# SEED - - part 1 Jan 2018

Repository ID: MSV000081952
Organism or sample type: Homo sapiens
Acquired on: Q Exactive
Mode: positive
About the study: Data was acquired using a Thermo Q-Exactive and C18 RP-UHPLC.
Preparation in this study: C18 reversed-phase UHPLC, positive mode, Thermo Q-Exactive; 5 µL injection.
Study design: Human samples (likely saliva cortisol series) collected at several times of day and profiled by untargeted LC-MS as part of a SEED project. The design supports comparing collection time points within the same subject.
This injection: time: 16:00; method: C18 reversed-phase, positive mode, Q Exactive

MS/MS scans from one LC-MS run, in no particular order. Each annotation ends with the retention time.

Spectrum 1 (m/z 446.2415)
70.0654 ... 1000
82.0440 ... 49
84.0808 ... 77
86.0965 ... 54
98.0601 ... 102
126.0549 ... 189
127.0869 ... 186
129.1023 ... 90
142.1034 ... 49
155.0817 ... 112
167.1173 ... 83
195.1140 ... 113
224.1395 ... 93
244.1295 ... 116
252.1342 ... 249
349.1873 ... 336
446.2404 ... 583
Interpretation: C22H32N5O5+; most likely C22H31N5O5 as [M+H]+. No structure assigned. Class: Carboxylic acids and derivatives. RT = 1.07 min.
Candidates for C22H31N5O5 [M+H]+, with the chance of each: 20% O=C1NCC(=O)N2CCCC2C(=O)N2CCCC2C(=O)N2CCCC2C(=O)N2CCCC12 (in silico); 80% not listed
Peaks: 70.0654 = C4H8N+; 84.0808 = C5H10N+; 86.0965 = C5H12N+; 98.0601 = C5H8NO+; 126.0549 = C6H8NO2+; 127.0869 = C6H11N2O+; 129.1023 = C6H13N2O+; 155.0817 = C7H11N2O2+; 167.1173 = C9H15N2O+; 224.1395 = C11H18N3O2+; 244.1295 = C10H18N3O4+; 252.1342 = C12H18N3O3+; 349.1873 = C17H25N4O4+ loss of C5H7NO; 446.2404 = C22H32N5O5+ precursor

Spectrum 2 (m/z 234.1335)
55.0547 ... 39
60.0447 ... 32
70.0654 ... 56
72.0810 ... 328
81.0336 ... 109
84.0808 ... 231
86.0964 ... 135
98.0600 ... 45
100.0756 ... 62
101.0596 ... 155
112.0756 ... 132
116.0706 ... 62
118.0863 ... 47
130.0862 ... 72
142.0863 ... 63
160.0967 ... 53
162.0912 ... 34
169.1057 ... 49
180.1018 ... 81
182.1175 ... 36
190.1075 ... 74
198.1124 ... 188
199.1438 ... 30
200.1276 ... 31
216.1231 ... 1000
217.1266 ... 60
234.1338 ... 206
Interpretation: C10H20NO5+; most likely C10H19NO5 as [M+H]+. No structure assigned. RT = 0.33 min.
Peaks: 70.0654 = C4H8N+; 72.0810 = C4H10N+; 81.0336 = C5H5O+; 84.0808 = C5H10N+; 86.0964 = C5H12N+; 98.0600 = C5H8NO+; 100.0756 = C5H10NO+; 101.0596 = C5H9O2+; 112.0756 = C6H10NO+; 116.0706 = C5H10NO2+; 118.0863 = C5H12NO2+; 130.0862 = C6H12NO2+; 142.0863 = C7H12NO2+ loss of C3H8O3; 160.0967 = C7H14NO3+ loss of C3H6O2; 180.1018 = C10H14NO2+ loss of 3 H2O; 190.1075 = C8H16NO4+ loss of C2H4O; 198.1124 = C10H16NO3+ loss of 2 H2O; 216.1231 = C10H18NO4+ loss of H2O; 234.1338 = C10H20NO5+ precursor

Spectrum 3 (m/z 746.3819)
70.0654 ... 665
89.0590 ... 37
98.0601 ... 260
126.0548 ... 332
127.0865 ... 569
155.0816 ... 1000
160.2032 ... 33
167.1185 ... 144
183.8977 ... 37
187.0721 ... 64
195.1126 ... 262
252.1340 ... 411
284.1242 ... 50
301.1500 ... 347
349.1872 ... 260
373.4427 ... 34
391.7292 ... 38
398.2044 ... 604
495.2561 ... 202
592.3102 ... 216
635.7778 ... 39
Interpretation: C34H52N9O10+; most likely C34H51N9O10 as [M+H]+. No structure assigned. RT = 0.75 min.
Peaks: 70.0654 = C4H8N+; 98.0601 = C5H8NO+; 126.0548 = C6H8NO2+; 127.0865 = C6H11N2O+; 155.0816 = C7H11N2O2+; 167.1185 = C9H15N2O+; 195.1126 = C10H15N2O2+; 252.1340 = C12H18N3O3+; 284.1242 = C12H18N3O5+; 495.2561 = C22H35N6O7+

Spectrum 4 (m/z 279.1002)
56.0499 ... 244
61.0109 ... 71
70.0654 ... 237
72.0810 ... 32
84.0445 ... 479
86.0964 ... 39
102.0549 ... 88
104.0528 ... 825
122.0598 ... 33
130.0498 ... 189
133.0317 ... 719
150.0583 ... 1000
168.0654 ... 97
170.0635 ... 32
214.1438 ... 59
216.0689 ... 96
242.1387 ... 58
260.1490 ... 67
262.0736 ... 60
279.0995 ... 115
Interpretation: Putatively gamma-Glutamylmethionine (C10H18N2O5S, [M+H]+): C(N)(CCC(=O)NC(CCSC)C(=O)O)C(=O)O. RT = 0.45 min.
Peaks: 56.0499 = C3H6N+; 61.0109 = C2H5S+; 84.0445 = C4H6NO+; 102.0549 = C4H8NO2+ from *CCC(N)C(=O)O; 104.0528 = C4H10NS+; 122.0598 = C7H8NO+; 130.0498 = C5H8NO3+ from *C(=O)CCC(N)C(=O)O; 133.0317 = C5H9O2S+ from *C(CCSC)C(=O)O; 150.0583 = C5H12NO2S+ from *NC(CCSC)C(=O)O; 168.0654 = C8H10NO3+; 170.0635 = C8H12NOS+; 216.0689 = C9H14NO3S+ loss of CH5NO2; 262.0736 = C10H16NO5S+ loss of NH3; 279.0995 = C10H19N2O5S+ precursor

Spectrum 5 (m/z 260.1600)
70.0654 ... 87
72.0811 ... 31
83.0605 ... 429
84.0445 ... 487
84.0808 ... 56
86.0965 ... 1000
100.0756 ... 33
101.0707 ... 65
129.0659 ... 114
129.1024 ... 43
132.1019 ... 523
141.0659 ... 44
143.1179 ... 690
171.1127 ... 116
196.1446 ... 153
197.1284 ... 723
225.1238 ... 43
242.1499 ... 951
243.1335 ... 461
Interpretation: C11H22N3O4+; most likely C11H21N3O4 as [M+H]+. No structure assigned. RT = 0.55 min.
Candidates for C11H21N3O4 [M+H]+, with the chance of each: 10% Gln-Ile, CCC(C)C(NC(=O)C(N)CCC(N)=O)C(=O)O; 6% Gln-Leu, CC(C)CC(NC(=O)C(N)CCC(N)=O)C(=O)O; 84% not listed
Peaks: 70.0654 = C4H8N+; 83.0605 = C4H7N2+; 84.0445 = C4H6NO+; 84.0808 = C5H10N+; 86.0965 = C5H12N+; 101.0707 = C4H9N2O+; 129.0659 = C5H9N2O2+; 129.1024 = C6H13N2O+; 132.1019 = C6H14NO2+; 141.0659 = C6H9N2O2+; 143.1179 = C7H15N2O+; 171.1127 = C8H15N2O2+ loss of C3H7NO2; 196.1446 = C10H18N3O+ loss of CH2O2 + H2O; 197.1284 = C10H17N2O2+ loss of CH5NO2; 225.1238 = C11H17N2O3+ loss of H2O + NH3; 242.1499 = C11H20N3O3+ loss of H2O; 243.1335 = C11H19N2O4+ loss of NH3

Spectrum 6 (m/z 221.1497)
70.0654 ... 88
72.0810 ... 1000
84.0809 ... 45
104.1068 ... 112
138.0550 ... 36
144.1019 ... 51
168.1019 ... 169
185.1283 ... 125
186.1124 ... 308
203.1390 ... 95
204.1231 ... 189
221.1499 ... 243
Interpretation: C9H21N2O4+; most likely C9H20N2O4 as [M+H]+. No structure assigned. RT = 0.25 min.
Candidates for C9H20N2O4 [M+H]+, with the chance of each: 18% NCCCCNCC(=O)C(O)C(O)CO (in silico); 7% 2-(4-aminobutylamino)oxane-3,4,5-triol, NCCCCNC1OCC(O)C(O)C1O; 75% not listed
Peaks: 70.0654 = C4H8N+; 72.0810 = C4H10N+; 84.0809 = C5H10N+; 104.1068 = C5H14NO+; 144.1019 = C7H14NO2+ loss of C2H7NO2; 168.1019 = C9H14NO2+ loss of 2 H2O + NH3; 185.1283 = C9H17N2O2+ loss of 2 H2O; 186.1124 = C9H16NO3+ loss of H2O + NH3; 203.1390 = C9H19N2O3+ loss of H2O; 204.1231 = C9H18NO4+ loss of NH3; 221.1499 = C9H21N2O4+ precursor

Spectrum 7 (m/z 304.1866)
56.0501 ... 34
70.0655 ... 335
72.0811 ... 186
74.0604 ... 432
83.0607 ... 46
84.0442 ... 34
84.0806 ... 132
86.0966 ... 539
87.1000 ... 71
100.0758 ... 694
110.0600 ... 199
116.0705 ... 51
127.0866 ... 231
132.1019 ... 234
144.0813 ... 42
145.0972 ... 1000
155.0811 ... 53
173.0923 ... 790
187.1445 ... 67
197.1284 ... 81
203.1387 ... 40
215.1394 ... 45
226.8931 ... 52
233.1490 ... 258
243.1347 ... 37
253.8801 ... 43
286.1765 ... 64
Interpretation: C13H26N3O5+; most likely C13H25N3O5 as [M+H]+. No structure assigned. Class: Polypeptides. RT = 0.89 min.
Candidates for C13H25N3O5 [M+H]+, with the chance of each: 11% Ala-Thr-Leu, CC(C)CC(NC(=O)C(NC(=O)C(C)N)C(C)O)C(=O)O; 6% Thr-Ala-Leu, CC(C)CC(NC(=O)C(C)NC(=O)C(N)C(C)O)C(=O)O; 4% Ala-Thr-Ile, CCC(C)C(NC(=O)C(NC(=O)C(C)N)C(C)O)C(=O)O; 79% not listed
Peaks: 70.0655 = C4H8N+; 72.0811 = C4H10N+; 74.0604 = C3H8NO+; 83.0607 = C4H7N2+; 84.0806 = C5H10N+; 86.0966 = C5H12N+; 100.0758 = C5H10NO+; 110.0600 = C6H8NO+; 116.0705 = C5H10NO2+; 127.0866 = C6H11N2O+; 132.1019 = C6H14NO2+; 144.0813 = C10H10N+; 145.0972 = C6H13N2O2+; 155.0811 = C7H11N2O2+; 173.0923 = C7H13N2O3+; 187.1445 = C9H19N2O2+; 197.1284 = C10H17N2O2+; 203.1387 = C9H19N2O3+; 215.1394 = C10H19N2O3+ loss of C3H7NO2; 233.1490 = C10H21N2O4+ loss of C3H5NO; 286.1765 = C13H24N3O4+ loss of H2O

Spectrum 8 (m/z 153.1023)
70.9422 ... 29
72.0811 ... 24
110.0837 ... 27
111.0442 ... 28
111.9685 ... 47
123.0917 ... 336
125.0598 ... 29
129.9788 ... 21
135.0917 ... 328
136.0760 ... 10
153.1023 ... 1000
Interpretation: Ion formula C8H13N2O+; adduct and structure open. RT = 1.01 min.
Candidates for C8H12N2O [M+H]+, with the chance of each: 12% 2-(3,6-dimethylpyrazin-2-yl)ethanol, Cc1cnc(C)c(CCO)n1; 4% Cc1cnc(CCO)c(C)n1 (in silico); 84% not listed
Peaks: 72.0811 = C4H10N+ loss of C4H3NO; 123.0917 = C7H11N2+ loss of CH2O; 135.0917 = C8H11N2+ loss of H2O; 153.1023 = C8H13N2O+ precursor

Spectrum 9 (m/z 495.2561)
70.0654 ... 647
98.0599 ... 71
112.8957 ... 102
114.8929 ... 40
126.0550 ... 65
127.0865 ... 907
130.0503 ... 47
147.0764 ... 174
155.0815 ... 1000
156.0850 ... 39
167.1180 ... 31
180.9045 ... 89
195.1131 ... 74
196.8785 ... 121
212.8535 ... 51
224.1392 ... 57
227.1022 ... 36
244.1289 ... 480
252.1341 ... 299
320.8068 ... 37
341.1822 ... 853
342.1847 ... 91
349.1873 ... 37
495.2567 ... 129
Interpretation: C22H35N6O7+; most likely C22H34N6O7 as [M+H]+. No structure assigned. RT = 0.30 min.
Candidates for C22H34N6O7 [M+H]+, with the chance of each: 23% NCC(=O)N1CCCC1C(=O)N1CCCC1C(=O)N1CCCC1C(=O)NC(CCC(N)=O)C(=O)O (in silico); 77% not listed
Peaks: 70.0654 = C4H8N+; 98.0599 = C5H8NO+; 126.0550 = C6H8NO2+; 127.0865 = C6H11N2O+; 130.0503 = C5H8NO3+; 147.0764 = C5H11N2O3+; 155.0815 = C7H11N2O2+; 195.1131 = C10H15N2O2+; 224.1392 = C11H18N3O2+; 244.1289 = C10H18N3O4+; 252.1341 = C12H18N3O3+; 341.1822 = C15H25N4O5+; 495.2567 = C22H35N6O7+ precursor

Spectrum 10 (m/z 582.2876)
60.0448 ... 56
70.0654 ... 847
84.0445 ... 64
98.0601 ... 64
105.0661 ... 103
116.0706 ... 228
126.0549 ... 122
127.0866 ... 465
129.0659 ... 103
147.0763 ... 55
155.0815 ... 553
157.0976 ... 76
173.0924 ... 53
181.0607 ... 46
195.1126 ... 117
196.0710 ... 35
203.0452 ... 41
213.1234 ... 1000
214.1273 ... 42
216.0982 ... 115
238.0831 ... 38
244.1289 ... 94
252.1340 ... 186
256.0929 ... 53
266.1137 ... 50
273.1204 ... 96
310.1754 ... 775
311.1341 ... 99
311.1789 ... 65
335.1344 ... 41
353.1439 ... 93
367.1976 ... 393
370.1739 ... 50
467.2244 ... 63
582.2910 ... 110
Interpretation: C25H40N7O9+; most likely C25H39N7O9 as [M+H]+. No structure assigned. RT = 0.53 min.
Candidates for C25H39N7O9 [M+H]+, with the chance of each: 21% NC(=O)CCC(NC(=O)C(N)CO)C(=O)NCC(=O)N1CCCC1C(=O)N1CCCC1C(=O)N1CCCC1C(=O)O (in silico); 79% not listed
Peaks: 60.0448 = C2H6NO+; 70.0654 = C4H8N+; 84.0445 = C4H6NO+; 98.0601 = C5H8NO+; 105.0661 = C3H9N2O2+; 116.0706 = C5H10NO2+; 126.0549 = C6H8NO2+; 127.0866 = C6H11N2O+; 129.0659 = C5H9N2O2+; 147.0763 = C5H11N2O3+; 155.0815 = C7H11N2O2+; 157.0976 = C7H13N2O2+; 173.0924 = C7H13N2O3+; 181.0607 = C8H9N2O3+; 195.1126 = C10H15N2O2+; 203.0452 = C10H7N2O3+; 213.1234 = C10H17N2O3+; 216.0982 = C8H14N3O4+; 244.1289 = C10H18N3O4+; 252.1340 = C12H18N3O3+; 256.0929 = C10H14N3O5+; 266.1137 = C12H16N3O4+; 310.1754 = C15H24N3O4+; 467.2244 = C20H31N6O7+; 582.2910 = C25H40N7O9+ precursor

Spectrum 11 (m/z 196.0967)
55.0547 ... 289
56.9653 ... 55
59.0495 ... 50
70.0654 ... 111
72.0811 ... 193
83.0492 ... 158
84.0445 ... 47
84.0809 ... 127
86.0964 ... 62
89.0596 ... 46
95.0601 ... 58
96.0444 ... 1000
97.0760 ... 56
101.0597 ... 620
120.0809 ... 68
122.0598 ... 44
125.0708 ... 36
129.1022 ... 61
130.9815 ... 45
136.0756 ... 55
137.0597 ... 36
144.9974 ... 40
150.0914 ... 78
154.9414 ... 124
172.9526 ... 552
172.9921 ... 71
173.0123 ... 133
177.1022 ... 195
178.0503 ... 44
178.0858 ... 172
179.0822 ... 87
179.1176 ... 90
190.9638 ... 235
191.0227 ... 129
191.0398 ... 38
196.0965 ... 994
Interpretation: Ion formula C10H14NO3+; adduct and structure open. RT = 0.43 min.
Peaks: 55.0547 = C4H7+; 59.0495 = C3H7O+; 70.0654 = C4H8N+; 72.0811 = C4H10N+; 83.0492 = C5H7O+; 84.0445 = C4H6NO+; 84.0809 = C5H10N+; 89.0596 = C4H9O2+; 96.0444 = C5H6NO+; 101.0597 = C5H9O2+ loss of C5H5NO; 120.0809 = C8H10N+ loss of C2H4O3; 122.0598 = C7H8NO+ loss of C3H6O2; 136.0756 = C8H10NO+ loss of C2H4O2; 150.0914 = C9H12NO+ loss of CH2O2; 178.0858 = C10H12NO2+ loss of H2O; 196.0965 = C10H14NO3+ precursor

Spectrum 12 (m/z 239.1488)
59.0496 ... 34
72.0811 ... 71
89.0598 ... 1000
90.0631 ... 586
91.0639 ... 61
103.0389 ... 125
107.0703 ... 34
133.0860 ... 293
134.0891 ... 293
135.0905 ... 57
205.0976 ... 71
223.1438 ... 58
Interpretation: C10H23O6+; most likely C10H22O6 as [M+H]+. No structure assigned. RT = 0.86 min.
Candidates for C10H22O6 [M+H]+, with the chance of each: 43% pentaethylene glycol, OCCOCCOCCOCCOCCO; 57% not listed
Peaks: 89.0598 = C4H9O2+; 103.0389 = C4H7O3+; 133.0860 = C6H13O3+

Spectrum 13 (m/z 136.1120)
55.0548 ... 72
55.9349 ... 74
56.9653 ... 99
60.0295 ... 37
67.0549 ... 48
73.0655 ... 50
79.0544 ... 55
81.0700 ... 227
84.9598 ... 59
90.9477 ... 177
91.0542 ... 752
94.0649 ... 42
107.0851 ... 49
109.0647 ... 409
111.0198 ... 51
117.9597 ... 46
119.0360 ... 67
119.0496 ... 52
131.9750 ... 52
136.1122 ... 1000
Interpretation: Ion formula C9H14N+; adduct and structure open. RT = 1.12 min.
Peaks: 55.0548 = C4H7+ loss of C5H7N; 67.0549 = C5H7+ loss of C4H7N; 79.0544 = C6H7+ loss of C3H7N; 81.0700 = C6H9+ loss of C3H5N; 91.0542 = C7H7+ loss of C2H7N; 94.0649 = C6H8N+ loss of C3H6; 107.0851 = C8H11+ loss of CH3N; 136.1122 = C9H14N+ precursor

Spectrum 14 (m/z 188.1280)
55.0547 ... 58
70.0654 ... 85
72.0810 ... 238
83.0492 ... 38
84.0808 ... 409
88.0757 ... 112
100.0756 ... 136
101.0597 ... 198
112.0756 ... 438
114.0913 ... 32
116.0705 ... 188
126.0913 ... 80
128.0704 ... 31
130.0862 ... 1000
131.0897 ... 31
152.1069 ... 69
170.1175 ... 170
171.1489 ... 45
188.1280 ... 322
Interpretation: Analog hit: 1-Acetylpiperidine-4-carboxylic acid | CC(=O)N1CCC(C(=O)O)CC1 | [M+H]+ | delta +16.0313 | +CH4. (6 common, 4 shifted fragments) So [M+H]+ of C9H17NO3. The scaffold is a hypothesis. RT = 0.33 min.
Peaks: 55.0547 = C4H7+; 72.0810 = C4H10N+; 84.0808 = C5H10N+; 100.0756 = C5H10NO+ loss of C4H8O2; 112.0756 = C6H10NO+ loss of C3H8O2; 126.0913 = C7H12NO+ loss of C2H6O2; 130.0862 = C6H12NO2+ loss of C3H6O; 170.1175 = C9H16NO2+ loss of H2O; 188.1280 = C9H18NO3+ precursor

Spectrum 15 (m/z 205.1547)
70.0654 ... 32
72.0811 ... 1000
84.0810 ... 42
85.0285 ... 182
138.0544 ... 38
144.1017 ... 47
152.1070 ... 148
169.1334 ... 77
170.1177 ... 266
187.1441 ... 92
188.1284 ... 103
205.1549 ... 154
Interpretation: Ion formula C9H21N2O3+; adduct and structure open. RT = 0.25 min.
Candidates for C9H20N2O3 [M+H]+, with the chance of each: 9% NCCCCNC(=O)CC(O)CCO (in silico); 3% NCCCCNCC1OC(O)CC1O (in silico); 88% not listed
Peaks: 72.0811 = C4H10N+; 84.0810 = C5H10N+; 85.0285 = C4H5O2+; 144.1017 = C7H14NO2+ loss of C2H7NO; 152.1070 = C9H14NO+ loss of 2 H2O + NH3; 169.1334 = C9H17N2O+ loss of 2 H2O; 170.1177 = C9H16NO2+ loss of H2O + NH3; 187.1441 = C9H19N2O2+ loss of H2O; 188.1284 = C9H18NO3+ loss of NH3; 205.1549 = C9H21N2O3+ precursor

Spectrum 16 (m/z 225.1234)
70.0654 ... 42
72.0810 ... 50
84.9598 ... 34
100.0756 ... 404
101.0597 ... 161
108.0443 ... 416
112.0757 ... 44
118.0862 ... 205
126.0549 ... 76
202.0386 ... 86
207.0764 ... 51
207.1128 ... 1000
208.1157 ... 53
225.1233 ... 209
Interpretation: C11H17N2O3+; most likely C11H16N2O3 as [M+H]+. No structure assigned. RT = 0.46 min.
Peaks: 70.0654 = C4H8N+; 72.0810 = C4H10N+; 100.0756 = C5H10NO+; 101.0597 = C5H9O2+; 108.0443 = C6H6NO+; 112.0757 = C6H10NO+; 118.0862 = C5H12NO2+; 126.0549 = C6H8NO2+ loss of C5H9NO; 207.1128 = C11H15N2O2+ loss of H2O; 225.1233 = C11H17N2O3+ precursor

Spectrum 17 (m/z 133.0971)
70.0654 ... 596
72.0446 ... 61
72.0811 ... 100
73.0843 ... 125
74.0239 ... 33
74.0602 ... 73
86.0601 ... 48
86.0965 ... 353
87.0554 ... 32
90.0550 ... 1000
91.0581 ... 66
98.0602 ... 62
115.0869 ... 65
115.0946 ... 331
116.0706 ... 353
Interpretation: Ion formula C5H13N2O2+; adduct and structure open. Class: Carboxylic acids and derivatives. RT = 0.26 min.
Peaks: 70.0654 = C4H8N+ loss of CH5NO2; 72.0446 = C3H6NO+ loss of C2H7NO; 72.0811 = C4H10N+ loss of CH3NO2; 74.0602 = C3H8NO+ loss of C2H5NO; 86.0601 = C4H8NO+ loss of CH5NO; 90.0550 = C3H8NO2+ loss of C2H5N; 98.0602 = C5H8NO+ loss of H2O + NH3; 115.0869 = C5H11N2O+ loss of H2O; 116.0706 = C5H10NO2+ loss of NH3

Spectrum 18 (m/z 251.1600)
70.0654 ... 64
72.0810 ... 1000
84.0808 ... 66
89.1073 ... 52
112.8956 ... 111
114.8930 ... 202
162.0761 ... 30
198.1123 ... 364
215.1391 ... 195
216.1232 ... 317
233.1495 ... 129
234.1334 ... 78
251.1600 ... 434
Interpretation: C10H23N2O5+; most likely C10H22N2O5 as [M+H]+. No structure assigned. RT = 0.28 min.
Candidates for C10H22N2O5 [M+H]+, with the chance of each: 5% NCCCCNCC(=O)C(O)C(O)C(O)CO (in silico); 4% NCCCCNC1C(O)OC(CO)C(O)C1O (in silico); 4% NCCCCNCC1(O)OC(CO)C(O)C1O (in silico); 3% NCCCCNC(C=O)C(O)C(O)C(O)CO (in silico); 84% not listed
Peaks: 70.0654 = C4H8N+; 72.0810 = C4H10N+; 84.0808 = C5H10N+; 89.1073 = C4H13N2+; 198.1123 = C10H16NO3+ loss of 2 H2O + NH3; 215.1391 = C10H19N2O3+ loss of 2 H2O; 216.1232 = C10H18NO4+ loss of H2O + NH3; 233.1495 = C10H21N2O4+ loss of H2O; 234.1334 = C10H20NO5+ loss of NH3; 251.1600 = C10H23N2O5+ precursor
